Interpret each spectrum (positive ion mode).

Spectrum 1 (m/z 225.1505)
95.0872(118) = C7H11+ loss of C6H10O3
105.0394(157)
111.0447(153) = C6H7O2+ loss of C7H14O
121.0301(999) = C7H5O2+ loss of C6H16O
121.1028(118) = C9H13+ loss of C4H8O3
123.0826(225)
149.0970(92) = C10H13O+ loss of C3H8O2
151.1143(87)
165.0561(406)
207.1417(91)
Assignment: C13H21O3+; most likely C13H20O3 as [M+H]+. No structure assigned. Retention time: 3.1 min.

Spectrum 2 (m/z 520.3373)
87.0459(37) = C4H7O2+
89.0603(704) = C4H9O2+
133.0872(999) = C6H13O3+
134.0912(93)
177.1138(440) = C8H17O4+
181.0515(49)
221.1435(55)
337.1088(106)
503.3104(136) = C22H47O12+ loss of NH3
504.3130(40)
Assignment: Tentative: undecaethylene glycol (C22H46O12, [M+NH4]+), OCCOCCOCCOCCOCCOCCOCCOCCOCCOCCOCCO, or a close isomer. Retention time: 3.2 min.

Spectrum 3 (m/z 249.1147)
128.0629(433)
129.0706(649) = C10H9+ loss of C4H8O4
131.0871(504) = C10H11+ loss of C4H6O4
142.0781(422)
144.0587(480)
157.0661(593) = C11H9O+ loss of C3H8O3
159.0822(999) = C11H11O+ loss of C3H6O3
170.0735(510)
203.0719(603) = C12H11O3+ loss of C2H6O
204.0802(494)
Assignment: Composition C14H17O4+; not identified further. Retention time: 3.3 min.

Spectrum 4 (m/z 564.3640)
89.0603(512) = C4H9O2+
133.0875(999) = C6H13O3+
134.0919(75)
177.1144(383)
221.1428(86)
249.1126(96) = C14H17O4+
337.1067(256)
547.3378(171) = C24H51O13+ loss of NH3
548.3421(82)
564.3636(61) = C24H54NO13+ (precursor)
Assignment: Composition C24H54NO13+; not identified further. Likely class: Organooxygen compounds. Retention time: 3.3 min.

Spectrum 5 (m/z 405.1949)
105.0349(88) = C7H5O+
131.0519(56)
133.0662(69) = C9H9O+
149.0607(97) = C9H9O2+
161.0613(81) = C10H9O2+
163.0759(106) = C10H11O2+
167.0722(999) = C9H11O3+
168.0755(117)
181.0884(62) = C10H13O3+
193.0874(86) = C11H13O3+
Assignment: Composition C22H29O7+; not identified further. Retention time: 3.5 min.

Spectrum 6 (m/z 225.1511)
99.0453(179) = C5H7O2+ loss of C8H14O
107.0854(143) = C8H11+ loss of C5H10O3
121.0670(168)
121.1027(147) = C9H13+ loss of C4H8O3
123.0815(242) = C8H11O+ loss of C5H10O2
135.0824(170) = C9H11O+ loss of C4H10O2
149.0980(332) = C10H13O+ loss of C3H8O2
150.1048(160)
151.1145(154)
207.1406(999) = C13H19O2+ loss of H2O
Assignment: C13H21O3+; most likely C13H20O3 as [M+H]+. No structure assigned. Retention time: 3.6 min.

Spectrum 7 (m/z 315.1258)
105.0346(349) = C7H5O+ benzoyl
106.0388(27)
107.0502(369) = C7H7O+ (piece *C(=O)c1ccccc1)
108.0535(20)
133.0663(94) = C9H9O+ loss of C9H10O4
145.0667(19)
147.0813(38)
149.0615(999) = C9H9O2+ (piece *CCOC(=O)c1ccccc1)
150.0647(86)
187.1138(24)
Assignment: Best structure, with high confidence: Diethylene glycol dibenzoate, O=C(OCCOCCOC(=O)c1ccccc1)c1ccccc1 (C18H18O5, [M+H]+). Retention time: 3.6 min.
Chance of each structure for C18H18O5 [M+H]+: Diethylene glycol dibenzoate, O=C(OCCOCCOC(=O)c1ccccc1)c1ccccc1 0.91 | not listed 0.09

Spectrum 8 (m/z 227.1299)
91.0562(162) = C7H7+ loss of C5H12O4
93.0703(230) = C7H9+ loss of C5H10O4
95.0866(209) = C7H11+ loss of C5H8O4
105.0344(999) = C7H5O+ loss of C5H14O3
107.0863(201) = C8H11+ loss of C4H8O4
121.1038(141)
135.1183(228) = C10H15+ loss of C2H4O4
145.1034(209)
149.0601(618) = C9H9O2+ loss of C3H10O2
163.1127(144) = C11H15O+ loss of CH2O2 + H2O
Assignment: C12H19O4+; most likely C12H18O4 as [M+H]+. No structure assigned. Retention time: 4.2 min.

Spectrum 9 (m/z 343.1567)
105.0345(936) = C7H5O+
106.0371(112)
109.0667(43)
123.0817(42)
149.0614(64)
159.1186(32)
163.0773(999) = C10H11O2+ loss of C10H12O3
163.1091(37)
164.0791(75)
215.0224(51)
Assignment: Level 3: C20H22O5 | [M+H]+ | Di(propylene glycol) dibenzoate or isomer | CC(COCC(C)OC(=O)c1ccccc1)OC(=O)c1ccccc1. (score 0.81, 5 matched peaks). Retention time: 4.3 min.

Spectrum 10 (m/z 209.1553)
77.0391(74) = C6H5+ loss of C7H16O2
91.0553(49) = C7H7+ loss of C6H14O2
95.0501(105) = C6H7O+ loss of C7H14O
95.0871(46) = C7H11+ loss of C6H10O2
105.0345(999) = C7H5O+ loss of C6H16O
105.0702(40) = C8H9+ loss of C5H12O2
106.0379(52)
107.0856(46) = C8H11+ loss of C5H10O2
135.1187(79) = C10H15+ loss of C3H6O2
149.0607(500)
Assignment: Composition C13H21O2+; not identified further. Retention time: 4.4 min.

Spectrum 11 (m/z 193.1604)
91.0555(437) = C7H7+ loss of C6H14O
93.0701(405) = C7H9+ loss of C6H12O
95.0489(156) = C6H7O+ loss of C7H14
105.0709(392) = C8H9+ loss of C5H12O
107.0869(876) = C8H11+ loss of C5H10O
119.0870(152) = C9H11+ loss of C4H10O
133.1024(436) = C10H13+ loss of C3H8O
135.0463(211)
135.1185(999) = C10H15+ loss of C3H6O
136.0777(344)
Assignment: Composition C13H21O+; not identified further. Retention time: 4.4 min.

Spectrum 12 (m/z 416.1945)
89.0609(70) = C4H9O2+
99.0454(66) = C5H7O2+
105.0342(195) = C7H5O+
145.0489(34)
149.0606(999) = C9H9O2+
150.0638(117)
193.0882(48) = C11H13O3+
197.0173(22)
215.0226(24)
233.1030(47) = C10H17O6+ loss of C9H13NO3
Assignment: C19H30NO9+; most likely C19H26O9 as [M+NH4]+. No structure assigned. Likely class: Benzene and substituted derivatives. Retention time: 4.5 min.
Chance of each structure for C19H26O9 [M+NH4]+: O=C(CCC(=O)OCCOCCOC(=O)c1ccccc1)OCCOCCO (in silico) 0.21 | not listed 0.79

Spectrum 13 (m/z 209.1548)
77.0390(106) = C6H5+ loss of C7H16O2
95.0498(102) = C6H7O+ loss of C7H14O
97.0669(19)
105.0344(999) = C7H5O+ loss of C6H16O
105.0714(17)
106.0373(40)
123.0841(20)
133.1037(18)
149.0608(389)
150.0625(21)
Assignment: Composition C13H21O2+; not identified further. Retention time: 4.7 min.

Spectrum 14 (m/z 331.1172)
95.0504(15)
105.0336(295) = C7H5O+
106.0368(33)
149.0606(999) = C9H9O2+ loss of C9H10O4
150.0642(99)
179.0046(14)
197.0116(29)
215.0238(34)
253.0152(15)
331.1174(166) = C18H19O6+ (precursor)
Assignment: C18H19O6+; most likely C18H18O6 as [M+H]+. No structure assigned. Likely class: Benzene and substituted derivatives. Retention time: 4.8 min.
Chance of each structure for C18H18O6 [M+H]+: O=C(OCCOOCCOC(=O)c1ccccc1)c1ccccc1 (in silico) 0.11 | O=C(OCCOCCOC(=O)c1ccccc1O)c1ccccc1 (in silico) 0.04 | not listed 0.85

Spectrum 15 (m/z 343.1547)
105.0339(999) = C7H5O+
106.0366(57)
123.0789(58) = C8H11O+
149.0611(54) = C9H9O2+ loss of C11H14O3
156.0810(403)
157.0886(129)
163.0758(961) = C10H11O2+ loss of C10H12O3
164.0793(84)
188.0738(50)
204.0443(97)
Assignment: Composition C20H23O5+; not identified further. Retention time: 4.9 min.
Chance of each structure for C20H22O5 [M+H]+: Di(propylene glycol) dibenzoate, CC(COCC(C)OC(=O)c1ccccc1)OC(=O)c1ccccc1 0.30 | 2-(2-benzoyloxypropoxy)propyl benzoate, CC(COC(=O)c1ccccc1)OCC(C)OC(=O)c1ccccc1 0.22 | 3-(3-benzoyloxypropoxy)propyl benzoate, O=C(OCCCOCCCOC(=O)c1ccccc1)c1ccccc1 0.12 | 2-(1-benzoyloxypropan-2-yloxy)propyl benzoate, CC(COC(=O)c1ccccc1)OC(C)COC(=O)c1ccccc1 0.06 | not listed 0.30

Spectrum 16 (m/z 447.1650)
89.0606(25)
105.0336(155) = C7H5O+
149.0240(268) = C8H5O3+
149.0600(999) = C9H9O2+
150.0284(20)
150.0638(91)
163.0765(23)
193.0850(34)
229.0689(20)
327.1421(31)
Assignment: Composition C23H27O9+; not identified further. This ion alone may not settle the call. Retention time: 5.1 min.

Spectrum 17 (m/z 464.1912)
105.0333(167) = C7H5O+
121.0284(32)
149.0239(290) = C8H5O3+
149.0599(999) = C9H9O2+
150.0269(26)
150.0632(104)
193.0866(55) = C11H13O3+
233.0799(23)
243.0609(28)
381.0931(30)
Assignment: C23H30NO9+; most likely C23H26O9 as [M+NH4]+. No structure assigned. Retention time: 5.1 min.
Chance of each structure for C23H26O9 [M+NH4]+: O=C(OCCOCCOC(=O)c1ccccc1C(=O)OCCOCCO)c1ccccc1 (in silico) 0.23 | not listed 0.77

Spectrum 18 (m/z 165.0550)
77.0387(146) = C6H5+ loss of C3H4O3
84.9611(67)
95.0488(151) = C6H7O+ loss of C3H2O2
105.0353(482) = C7H5O+ loss of C2H4O2
106.0398(72)
111.0443(149) = C6H7O2+ loss of C3H2O
119.0017(29)
121.0297(999) = C7H5O2+ loss of C2H4O
122.0320(114)
165.0562(71) = C9H9O3+ (precursor)
Assignment: Composition C9H9O3+; not identified further. Retention time: 5.2 min.

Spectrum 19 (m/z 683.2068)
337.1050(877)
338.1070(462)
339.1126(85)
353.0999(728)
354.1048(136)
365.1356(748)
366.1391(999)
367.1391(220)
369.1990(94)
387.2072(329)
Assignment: Composition C36H36NaO12+; not identified further. Retention time: 5.2 min.

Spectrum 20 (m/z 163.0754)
77.0397(309) = C6H5+ loss of C4H6O2
79.0538(38)
91.0522(51)
95.0485(288) = C6H7O+ loss of C4H4O
105.0341(999) = C7H5O+ loss of C3H6O
106.0398(75)
111.0450(124) = C6H7O2+ loss of C4H4
121.0330(327)
Assignment: Composition C10H11O2+; not identified further. Retention time: 5.3 min.
Chance of each structure: Benzoylacetone, CC(=O)CC(=O)c1ccccc1 as [M+H]+ 0.30 | 2-hydroxypropyl benzoate, CC(O)COC(=O)c1ccccc1 as [M+H-H2O]+ 0.05 | Allyl benzoate, C=CCOC(=O)c1ccccc1 as [M+H]+ 0.04 | not listed 0.61

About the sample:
Species named by the depositors: Homo sapiens
Mass spectrometer: maXis
Preparation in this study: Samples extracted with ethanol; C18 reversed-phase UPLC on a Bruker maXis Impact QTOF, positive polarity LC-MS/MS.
Method: C18 RP-UPLC maXis Impact positive mode
